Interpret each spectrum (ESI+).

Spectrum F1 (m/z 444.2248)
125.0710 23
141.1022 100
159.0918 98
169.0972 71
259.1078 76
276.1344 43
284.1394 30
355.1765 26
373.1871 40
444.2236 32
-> C22H30N5O5+; most likely C22H29N5O5 as [M+H]+. No structure assigned. Class: Polypeptides. (p = 0.99). RT = 210 s.
Peak formulas, by exact mass: 125.0710 = C6H9N2O+ | 141.1022 = C7H13N2O+ | 159.0918 = C10H11N2+ | 169.0972 = C8H13N2O2+ | 259.1078 = C14H15N2O3+ | 276.1344 = C14H18N3O3+ | 284.1394 = C16H18N3O2+ | 355.1765 = C19H23N4O3+ loss of C3H7NO2 | 373.1871 = C19H25N4O4+ loss of C3H5NO | 444.2236 = precursor
Possible structures for C22H29N5O5 [M+H]+ (probability): CC(N)C(=O)N1CCCC1C(=O)NC(Cc1c[nH]c2ccccc12)C(=O)NC(C)C(=O)O (in silico) 0.21 | not listed 0.79

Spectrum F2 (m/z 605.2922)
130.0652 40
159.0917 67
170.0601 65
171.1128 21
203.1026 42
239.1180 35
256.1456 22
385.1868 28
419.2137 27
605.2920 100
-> C28H41N6O9+; most likely C28H40N6O9 as [M+H]+. No structure assigned. Class: Polypeptides. (p = 0.91). RT = 210 s.
Peak formulas, by exact mass: 130.0652 = C9H8N+ | 159.0917 = C10H11N2+ | 170.0601 = C11H8NO+ | 171.1128 = C8H15N2O2+ | 203.1026 = C8H15N2O4+ | 239.1180 = C15H15N2O+ | 419.2137 = C17H31N4O8+ | 605.2920 = precursor
Possible structures for C28H40N6O9 [M+H]+ (probability): CC(O)C(NC(=O)C(NC(=O)C(NC(=O)C1CCCN1C(=O)C(N)Cc1c[nH]c2ccccc12)C(C)O)C(C)O)C(=O)O (in silico) 0.21 | not listed 0.79

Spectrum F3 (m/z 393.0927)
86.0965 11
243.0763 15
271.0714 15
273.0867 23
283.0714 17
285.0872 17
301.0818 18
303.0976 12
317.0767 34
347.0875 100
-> Formula C17H16N2O9 ([M+H]+), rings plus double bonds: 11. No structure assigned. RT = 191 s.
Peak formulas, by exact mass: 243.0763 = C13H11N2O3+ | 271.0714 = C14H11N2O4+ | 273.0867 = C14H13N2O4+ | 283.0714 = C15H11N2O4+ | 285.0872 = C15H13N2O4+ | 301.0818 = C15H13N2O5+ loss of C2H4O4 | 303.0976 = C15H15N2O5+ loss of C2H2O4 | 317.0767 = C15H13N2O6+ loss of C2H4O3 | 347.0875 = C16H15N2O7+ loss of CH2O2

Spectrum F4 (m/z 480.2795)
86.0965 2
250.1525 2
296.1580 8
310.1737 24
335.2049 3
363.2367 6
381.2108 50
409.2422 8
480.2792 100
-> No annotation. RT = 208 s

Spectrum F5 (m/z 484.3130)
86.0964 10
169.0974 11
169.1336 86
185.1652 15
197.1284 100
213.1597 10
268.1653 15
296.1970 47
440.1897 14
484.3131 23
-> C23H42N5O6+; most likely C23H41N5O6 as [M+H]+. No structure assigned. Class: Polypeptides. (p = 0.98). RT = 209 s.
Peak formulas, by exact mass: 86.0964 = C5H12N+ | 169.0974 = C8H13N2O2+ | 169.1336 = C9H17N2O+ | 185.1652 = C10H21N2O+ | 197.1284 = C10H17N2O2+ | 213.1597 = C11H21N2O2+ | 268.1653 = C13H22N3O3+ | 296.1970 = C15H26N3O3+ | 484.3131 = precursor

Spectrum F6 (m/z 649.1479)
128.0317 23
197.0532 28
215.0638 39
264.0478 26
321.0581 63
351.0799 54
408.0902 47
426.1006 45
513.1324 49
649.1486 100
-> C26H30N2NaO16+; most likely C26H30N2O16 as [M+Na]+. No structure assigned. (p = 0.98). RT = 194 s.
Peak formulas, by exact mass: 128.0317 = C3H7NNaO3+ | 197.0532 = C6H10N2NaO4+ | 215.0638 = C6H12N2NaO5+ | 264.0478 = C10H11NNaO6+ | 321.0581 = C13H14NaO8+ | 351.0799 = C13H16N2NaO8+ | 408.0902 = C16H19NNaO10+ | 426.1006 = C16H21NNaO11+ | 513.1324 = C19H26N2NaO13+ | 649.1486 = precursor
Possible structures for C26H30N2O16 [M+Na]+ (probability): O=C(NC(COC(=O)C(CO)NC(=O)c1cc(C2OC(CO)C(O)C(O)C2O)cc(O)c1O)C(=O)O)c1cccc(O)c1O 0.10 | O=C(NC(COC(=O)C(CO)NC(=O)c1cccc(O)c1O)C(=O)O)c1cc(C2OC(CO)C(O)C(O)C2O)cc(O)c1O 0.07 | not listed 0.83

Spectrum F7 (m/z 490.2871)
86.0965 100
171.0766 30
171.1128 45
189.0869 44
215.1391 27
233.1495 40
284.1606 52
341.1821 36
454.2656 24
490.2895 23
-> C21H40N5O8+; most likely C21H39N5O8 as [M+H]+. No structure assigned. (p = 0.99). RT = 200 s.
Peak formulas, by exact mass: 86.0965 = C5H12N+ | 171.0766 = C7H11N2O3+ | 171.1128 = C8H15N2O2+ | 189.0869 = C7H13N2O4+ | 215.1391 = C10H19N2O3+ | 233.1495 = C10H21N2O4+ | 284.1606 = C13H22N3O4+ | 341.1821 = C15H25N4O5+ | 454.2656 = C21H36N5O6+ loss of 2 H2O | 490.2895 = precursor

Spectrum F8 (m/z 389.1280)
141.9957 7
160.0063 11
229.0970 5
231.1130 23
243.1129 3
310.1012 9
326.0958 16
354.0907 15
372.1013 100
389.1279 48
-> Ion formula C18H21N4O4S+; adduct and structure open. (p = 0.95). RT = 192 s.
Peak formulas, by exact mass: 141.9957 = C5H4NO2S+ | 160.0063 = C5H6NO3S+ | 231.1130 = C13H15N2O2+ | 310.1012 = C17H16N3OS+ loss of CH5NO3 | 326.0958 = C17H16N3O2S+ loss of CH5NO2 | 354.0907 = C18H16N3O3S+ loss of H2O + NH3 | 372.1013 = C18H18N3O4S+ loss of NH3 | 389.1279 = precursor

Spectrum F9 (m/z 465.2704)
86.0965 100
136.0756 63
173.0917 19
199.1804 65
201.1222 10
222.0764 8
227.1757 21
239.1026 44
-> Ion formula C23H37N4O6+; adduct and structure open. Class: Polypeptides. (p = 1.00). RT = 198 s.
Peak formulas, by exact mass: 86.0965 = C5H12N+ | 136.0756 = C8H10NO+ | 173.0917 = C7H13N2O3+ | 199.1804 = C11H23N2O+ | 222.0764 = C11H12NO4+ | 227.1757 = C12H23N2O2+ | 239.1026 = C11H15N2O4+

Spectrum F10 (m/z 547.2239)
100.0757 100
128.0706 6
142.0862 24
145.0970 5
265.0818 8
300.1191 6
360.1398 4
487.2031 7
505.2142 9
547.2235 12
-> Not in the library, but it fragments like Aerobactin (CC(=O)N(O)CCCCC(NC(=O)CC(O)(CC(=O)NC(CCCCN(O)C(C)=O)C(=O)O)C(=O)O)C(=O)O) offset by -18.0106 = -H2O. That gives C22H35N4O12+. The link is tentative. RT = 204 s.
Peak formulas, by exact mass: 100.0757 = C5H10NO+ | 128.0706 = C6H10NO2+ | 142.0862 = C7H12NO2+ | 145.0970 = C6H13N2O2+ | 265.0818 = C12H13N2O5+ | 300.1191 = C12H18N3O6+ | 360.1398 = C14H22N3O8+ | 487.2031 = C20H31N4O10+ loss of C2H4O2 | 505.2142 = C20H33N4O11+ loss of C2H2O | 547.2235 = precursor

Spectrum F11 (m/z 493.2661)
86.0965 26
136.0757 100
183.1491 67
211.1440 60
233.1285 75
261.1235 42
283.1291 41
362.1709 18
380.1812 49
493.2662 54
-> C24H37N4O7+; most likely C24H36N4O7 as [M+H]+. No structure assigned. Class: Polypeptides. (p = 1.00). RT = 202 s.
Peak formulas, by exact mass: 86.0965 = C5H12N+ | 136.0757 = C8H10NO+ | 183.1491 = C10H19N2O+ | 211.1440 = C11H19N2O2+ | 233.1285 = C13H17N2O2+ | 261.1235 = C14H17N2O3+ | 283.1291 = C13H19N2O5+ | 362.1709 = C18H24N3O5+ | 380.1812 = C18H26N3O6+ | 493.2662 = precursor
Possible structures for C24H36N4O7 [M+H]+ (probability): CC(C)CC(N)C(=O)N1CCCC1C(=O)NC(Cc1ccc(O)cc1)C(=O)NC(C(=O)O)C(C)O (in silico) 0.09 | CCC(C)C(N)C(=O)N1CCCC1C(=O)NC(Cc1ccc(O)cc1)C(=O)NC(C(=O)O)C(C)O (in silico) 0.04 | not listed 0.87

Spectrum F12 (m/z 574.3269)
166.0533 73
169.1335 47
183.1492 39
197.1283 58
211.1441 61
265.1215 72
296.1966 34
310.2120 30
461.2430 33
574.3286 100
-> C26H48N5O7S+; most likely C26H47N5O7S as [M+H]+. No structure assigned. Class: Polypeptides. (p = 0.99). RT = 208 s.
Peak formulas, by exact mass: 166.0533 = C5H12NO3S+ | 169.1335 = C9H17N2O+ | 183.1492 = C10H19N2O+ | 197.1283 = C10H17N2O2+ | 211.1441 = C11H19N2O2+ | 296.1966 = C15H26N3O3+ | 310.2120 = C16H28N3O3+ | 461.2430 = C20H37N4O6S+ | 574.3286 = precursor

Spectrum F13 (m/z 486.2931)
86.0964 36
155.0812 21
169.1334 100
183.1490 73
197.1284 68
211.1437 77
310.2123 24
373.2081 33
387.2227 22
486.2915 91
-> C22H40N5O7+; most likely C22H39N5O7 as [M+H]+. No structure assigned. Class: Polypeptides. (p = 0.93). RT = 189 s.
Peak formulas, by exact mass: 86.0964 = C5H12N+ | 155.0812 = C7H11N2O2+ | 169.1334 = C9H17N2O+ | 183.1490 = C10H19N2O+ | 197.1284 = C10H17N2O2+ | 211.1437 = C11H19N2O2+ | 310.2123 = C16H28N3O3+ | 373.2081 = C16H29N4O6+ | 387.2227 = C17H31N4O6+ loss of C5H9NO | 486.2915 = precursor

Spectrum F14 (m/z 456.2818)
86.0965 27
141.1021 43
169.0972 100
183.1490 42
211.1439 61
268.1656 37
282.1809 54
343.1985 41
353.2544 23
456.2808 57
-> C21H38N5O6+; most likely C21H37N5O6 as [M+H]+. No structure assigned. Class: Polypeptides. (p = 0.99). RT = 199 s.
Peak formulas, by exact mass: 86.0965 = C5H12N+ | 141.1021 = C7H13N2O+ | 169.0972 = C8H13N2O2+ | 183.1490 = C10H19N2O+ | 211.1439 = C11H19N2O2+ | 268.1656 = C13H22N3O3+ | 282.1809 = C14H24N3O3+ | 343.1985 = C15H27N4O5+ | 353.2544 = C18H33N4O3+ | 456.2808 = precursor

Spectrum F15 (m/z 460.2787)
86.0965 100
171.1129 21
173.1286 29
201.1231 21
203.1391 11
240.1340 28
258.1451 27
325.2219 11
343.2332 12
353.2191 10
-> C20H38N5O7+; most likely C20H37N5O7 as [M+H]+. No structure assigned. (p = 0.98). RT = 190 s.
Peak formulas, by exact mass: 86.0965 = C5H12N+ | 171.1129 = C8H15N2O2+ | 173.1286 = C8H17N2O2+ | 201.1231 = C9H17N2O3+ | 203.1391 = C9H19N2O3+ | 240.1340 = C11H18N3O3+ | 258.1451 = C11H20N3O4+ | 325.2219 = C15H33O7+ | 343.2332 = C16H31N4O4+ | 353.2191 = C17H29N4O4+

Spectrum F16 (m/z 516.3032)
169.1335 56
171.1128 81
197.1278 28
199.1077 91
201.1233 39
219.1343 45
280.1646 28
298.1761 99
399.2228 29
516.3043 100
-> C23H42N5O8+; most likely C23H41N5O8 as [M+H]+. No structure assigned. Class: Polypeptides. (p = 0.99). RT = 192 s.
Peak formulas, by exact mass: 169.1335 = C9H17N2O+ | 171.1128 = C8H15N2O2+ | 197.1278 = C10H17N2O2+ | 199.1077 = C9H15N2O3+ | 201.1233 = C9H17N2O3+ | 219.1343 = C9H19N2O4+ | 280.1646 = C14H22N3O3+ | 298.1761 = C14H24N3O4+ | 399.2228 = C18H31N4O6+ | 516.3043 = precursor

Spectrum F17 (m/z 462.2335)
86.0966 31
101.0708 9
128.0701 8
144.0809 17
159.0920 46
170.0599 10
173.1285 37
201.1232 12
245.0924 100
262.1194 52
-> C22H32N5O6+; most likely C22H31N5O6 as [M+H]+. No structure assigned. Class: Polypeptides. (p = 0.98). RT = 211 s.
Peak formulas, by exact mass: 86.0966 = C5H12N+ | 101.0708 = C4H9N2O+ | 128.0701 = C6H10NO2+ | 144.0809 = C10H10N+ | 159.0920 = C10H11N2+ | 170.0599 = C11H8NO+ | 173.1285 = C8H17N2O2+ | 201.1232 = C9H17N2O3+ | 245.0924 = C13H13N2O3+ | 262.1194 = C13H16N3O3+

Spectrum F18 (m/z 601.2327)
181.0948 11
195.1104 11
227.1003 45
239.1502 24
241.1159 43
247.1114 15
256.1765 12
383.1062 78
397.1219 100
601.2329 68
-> C23H38N4NaO13+; most likely C23H38N4O13 as [M+Na]+. No structure assigned. Class: Carboxylic acids and derivatives. (p = 0.98). RT = 204 s.
Peak formulas, by exact mass: 181.0948 = C7H14N2NaO2+ | 195.1104 = C8H16N2NaO2+ | 227.1003 = C8H16N2NaO4+ | 239.1502 = C11H19N4O2+ | 241.1159 = C9H18N2NaO4+ | 247.1114 = C18H15O+ | 601.2329 = precursor

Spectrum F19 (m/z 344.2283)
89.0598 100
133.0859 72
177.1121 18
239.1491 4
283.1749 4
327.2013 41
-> Best structure, with high confidence: heptaethylene glycol, OCCOCCOCCOCCOCCOCCOCCO (C14H30O8, [M+NH4]+). Class: Organooxygen compounds. (p = 0.96). RT = 186 s.
Peak formulas, by exact mass: 89.0598 = C4H9O2+ (piece *CCOCCO) | 133.0859 = C6H13O3+ (piece *CCOCCOCCO) | 177.1121 = C8H17O4+ (piece *CCOCCOCCOCCO) | 239.1491 = C10H23O6+ (piece *OCCOCCOCCOCCOCCO) | 327.2013 = C14H31O8+ loss of NH3
Possible structures for C14H30O8 [M+NH4]+ (probability): heptaethylene glycol, OCCOCCOCCOCCOCCOCCOCCO 0.96 | not listed 0.04

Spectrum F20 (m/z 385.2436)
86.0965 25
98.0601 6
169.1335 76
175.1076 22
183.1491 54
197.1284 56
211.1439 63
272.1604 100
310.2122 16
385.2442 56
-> C18H33N4O5+; most likely C18H32N4O5 as [M+H]+. No structure assigned. Class: Polypeptides. (p = 1.00). RT = 184 s.
Peak formulas, by exact mass: 86.0965 = C5H12N+ | 98.0601 = C5H8NO+ | 169.1335 = C9H17N2O+ | 175.1076 = C7H15N2O3+ | 183.1491 = C10H19N2O+ | 197.1284 = C10H17N2O2+ | 211.1439 = C11H19N2O2+ | 272.1604 = C12H22N3O4+ | 310.2122 = C16H28N3O3+ loss of C2H5NO2 | 385.2442 = precursor
Possible structures for C18H32N4O5 [M+H]+ (probability): CCC(C)C(N)C(=O)N1CCCC1C(=O)NC(C(=O)NCC(=O)O)C(C)C (in silico) 0.07 | CC(C)CC(N)C(=O)N1CCCC1C(=O)NC(C(=O)NCC(=O)O)C(C)C (in silico) 0.04 | not listed 0.89

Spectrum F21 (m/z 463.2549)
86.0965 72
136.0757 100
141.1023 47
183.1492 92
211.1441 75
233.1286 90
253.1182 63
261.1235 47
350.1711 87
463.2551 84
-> C23H35N4O6+; most likely C23H34N4O6 as [M+H]+. No structure assigned. Class: Polypeptides. (p = 1.00). RT = 208 s.
Peak formulas, by exact mass: 86.0965 = C5H12N+ | 136.0757 = C8H10NO+ | 141.1023 = C7H13N2O+ | 183.1492 = C10H19N2O+ | 211.1441 = C11H19N2O2+ | 233.1286 = C13H17N2O2+ | 253.1182 = C12H17N2O4+ | 261.1235 = C14H17N2O3+ | 350.1711 = C17H24N3O5+ | 463.2551 = precursor

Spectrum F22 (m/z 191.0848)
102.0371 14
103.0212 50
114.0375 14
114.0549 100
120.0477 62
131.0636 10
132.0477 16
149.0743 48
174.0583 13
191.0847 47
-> Ion formula C7H15N2O2S+; adduct and structure open. Class: Carboxylic acids and derivatives. (p = 1.00). RT = 202 s.
Peak formulas, by exact mass: 102.0371 = C4H8NS+ loss of C3H7NO2 | 103.0212 = C4H7OS+ loss of C3H8N2O | 114.0375 = C5H8NS+ loss of C2H7NO2 | 114.0549 = C5H8NO2+ loss of C2H7NS | 120.0477 = C4H10NOS+ loss of C3H5NO | 131.0636 = C5H11N2S+ loss of C2H4O2 | 132.0477 = C5H10NOS+ loss of C2H5NO | 149.0743 = C5H13N2OS+ loss of C2H2O | 174.0583 = C7H12NO2S+ loss of NH3 | 191.0847 = precursor

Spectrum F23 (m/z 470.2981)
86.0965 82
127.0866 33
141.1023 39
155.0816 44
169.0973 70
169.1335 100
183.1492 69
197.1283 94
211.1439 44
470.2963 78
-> C22H40N5O6+; most likely C22H39N5O6 as [M+H]+. No structure assigned. Class: Polypeptides. (p = 0.92). RT = 211 s.
Peak formulas, by exact mass: 86.0965 = C5H12N+ | 127.0866 = C6H11N2O+ | 141.1023 = C7H13N2O+ | 155.0816 = C7H11N2O2+ | 169.0973 = C8H13N2O2+ | 169.1335 = C9H17N2O+ | 183.1492 = C10H19N2O+ | 197.1283 = C10H17N2O2+ | 211.1439 = C11H19N2O2+ | 470.2963 = precursor

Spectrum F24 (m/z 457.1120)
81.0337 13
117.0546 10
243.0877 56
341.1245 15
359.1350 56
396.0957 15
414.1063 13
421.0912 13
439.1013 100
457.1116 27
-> flavin mononucleotide, C17H21N4O9P, [M+H]+, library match (level 2). SMILES Cc1cc2nc3c(=O)[nH]c(=O)nc-3n(CC(O)C(O)C(O)COP(=O)(O)O)c2cc1C. Compound class: Nucleosides, nucleotides, and analogues / Flavin nucleotides. RT = 189 s.
Peak formulas, by exact mass: 81.0337 = C5H5O+ | 117.0546 = C5H9O3+ | 243.0877 = C12H11N4O2+ (piece *n1c2nc(=O)[nH]c(=O)c-2nc2cc(C)c(C)cc21) | 359.1350 = C17H19N4O5+ loss of H3PO4 | 396.0957 = C16H19N3O7P+ loss of CH3NO2 | 414.1063 = C16H21N3O8P+ loss of HNCO | 421.0912 = C17H18N4O7P+ loss of 2 H2O | 439.1013 = C17H20N4O8P+ loss of H2O | 457.1116 = precursor

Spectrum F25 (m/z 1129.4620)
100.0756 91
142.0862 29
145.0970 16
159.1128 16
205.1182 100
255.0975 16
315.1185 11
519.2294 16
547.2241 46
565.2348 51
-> Ion formula C44H73N8O26+; adduct and structure open. Class: Carboxylic acids and derivatives. (p = 0.99). RT = 185 s.
Peak formulas, by exact mass: 100.0756 = C5H10NO+ | 142.0862 = C7H12NO2+ | 145.0970 = C6H13N2O2+ | 159.1128 = C7H15N2O2+ | 205.1182 = C8H17N2O4+ | 255.0975 = C11H15N2O5+ | 315.1185 = C13H19N2O7+

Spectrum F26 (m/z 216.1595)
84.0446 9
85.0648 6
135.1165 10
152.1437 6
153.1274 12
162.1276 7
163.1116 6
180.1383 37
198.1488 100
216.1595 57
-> C11H22NO3+; most likely C11H21NO3 as [M+H]+. No structure assigned. (p = 0.93). RT = 195 s.
Peak formulas, by exact mass: 84.0446 = C4H6NO+ | 85.0648 = C5H9O+ | 135.1165 = C10H15+ loss of CH7NO3 | 152.1437 = C10H18N+ loss of CH2O2 + H2O | 153.1274 = C10H17O+ loss of CH5NO2 | 162.1276 = C11H16N+ loss of 3 H2O | 163.1116 = C11H15O+ loss of 2 H2O + NH3 | 180.1383 = C11H18NO+ loss of 2 H2O | 198.1488 = C11H20NO2+ loss of H2O | 216.1595 = precursor

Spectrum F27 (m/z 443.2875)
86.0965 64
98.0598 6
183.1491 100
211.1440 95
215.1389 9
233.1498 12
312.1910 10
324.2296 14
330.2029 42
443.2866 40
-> C21H39N4O6+; most likely C21H38N4O6 as [M+H]+. No structure assigned. Class: Polypeptides. (p = 0.99). RT = 202 s.
Peak formulas, by exact mass: 86.0965 = C5H12N+ | 98.0598 = C5H8NO+ | 183.1491 = C10H19N2O+ | 211.1440 = C11H19N2O2+ | 215.1389 = C10H19N2O3+ | 233.1498 = C10H21N2O4+ | 312.1910 = C15H26N3O4+ | 330.2029 = C15H28N3O5+ | 443.2866 = precursor
Possible structures for C21H38N4O6 [M+H]+ (probability): CC(C)CC(N)C(=O)N1CCCC1C(=O)NC(CC(C)C)C(=O)NC(C(=O)O)C(C)O (in silico) 0.04 | CCC(C)C(N)C(=O)N1CCCC1C(=O)NC(C(=O)NC(C(=O)O)C(C)O)C(C)CC (in silico) 0.03 | CCC(C)C(N)C(=O)N1CCCC1C(=O)NC(CC(C)C)C(=O)NC(C(=O)O)C(C)O (in silico) 0.03 | not listed 0.90

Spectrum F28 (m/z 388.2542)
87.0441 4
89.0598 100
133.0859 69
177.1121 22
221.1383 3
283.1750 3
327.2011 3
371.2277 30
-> Best structure, with high confidence: Octaethylene glycol, OCCOCCOCCOCCOCCOCCOCCOCCO (C16H34O9, [M+NH4]+). Class: Organooxygen compounds. (p = 0.92). RT = 200 s.
Peak formulas, by exact mass: 89.0598 = C4H9O2+ (piece *CCOCCO) | 133.0859 = C6H13O3+ (piece *CCOCCOCCO) | 177.1121 = C8H17O4+ (piece *CCOCCOCCOCCO) | 371.2277 = C16H35O9+ loss of NH3
Possible structures for C16H34O9 [M+NH4]+ (probability): Octaethylene glycol, OCCOCCOCCOCCOCCOCCOCCOCCO 0.92 | not listed 0.08

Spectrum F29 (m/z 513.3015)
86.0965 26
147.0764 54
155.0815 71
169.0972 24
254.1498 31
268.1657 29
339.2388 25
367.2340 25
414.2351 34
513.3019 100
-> C23H41N6O7+; most likely C23H40N6O7 as [M+H]+. No structure assigned. (p = 0.95). RT = 188 s.
Peak formulas, by exact mass: 86.0965 = C5H12N+ | 147.0764 = C5H11N2O3+ | 155.0815 = C7H11N2O2+ | 169.0972 = C8H13N2O2+ | 254.1498 = C12H20N3O3+ | 268.1657 = C13H22N3O3+ | 367.2340 = C18H31N4O4+ | 414.2351 = C18H32N5O6+ loss of C5H9NO | 513.3019 = precursor

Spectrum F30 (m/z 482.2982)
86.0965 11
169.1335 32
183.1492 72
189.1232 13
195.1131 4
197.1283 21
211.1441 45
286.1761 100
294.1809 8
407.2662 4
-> C23H40N5O6+; most likely C23H39N5O6 as [M+H]+. No structure assigned. Class: Polypeptides. (p = 0.99). RT = 197 s.
Peak formulas, by exact mass: 86.0965 = C5H12N+ | 169.1335 = C9H17N2O+ | 183.1492 = C10H19N2O+ | 189.1232 = C8H17N2O3+ | 197.1283 = C10H17N2O2+ | 211.1441 = C11H19N2O2+ | 286.1761 = C13H24N3O4+ | 294.1809 = C15H24N3O3+ | 407.2662 = C21H35N4O4+ loss of C2H5NO2
Possible structures for C23H39N5O6 [M+H]+ (probability): CC(C)CC(NC(=O)C1CCCN1C(=O)C(NC(=O)C1CCCN1)C(C)C)C(=O)NCC(=O)O (in silico) 0.12 | CCC(C)C(NC(=O)C1CCCN1C(=O)C(NC(=O)C1CCCN1)C(C)C)C(=O)NCC(=O)O (in silico) 0.07 | not listed 0.81

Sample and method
Source: Escherichia coli
Acquired on: Q Exactive
Preparation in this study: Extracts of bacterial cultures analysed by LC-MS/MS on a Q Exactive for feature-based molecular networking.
Strain: Nissle
Dataset: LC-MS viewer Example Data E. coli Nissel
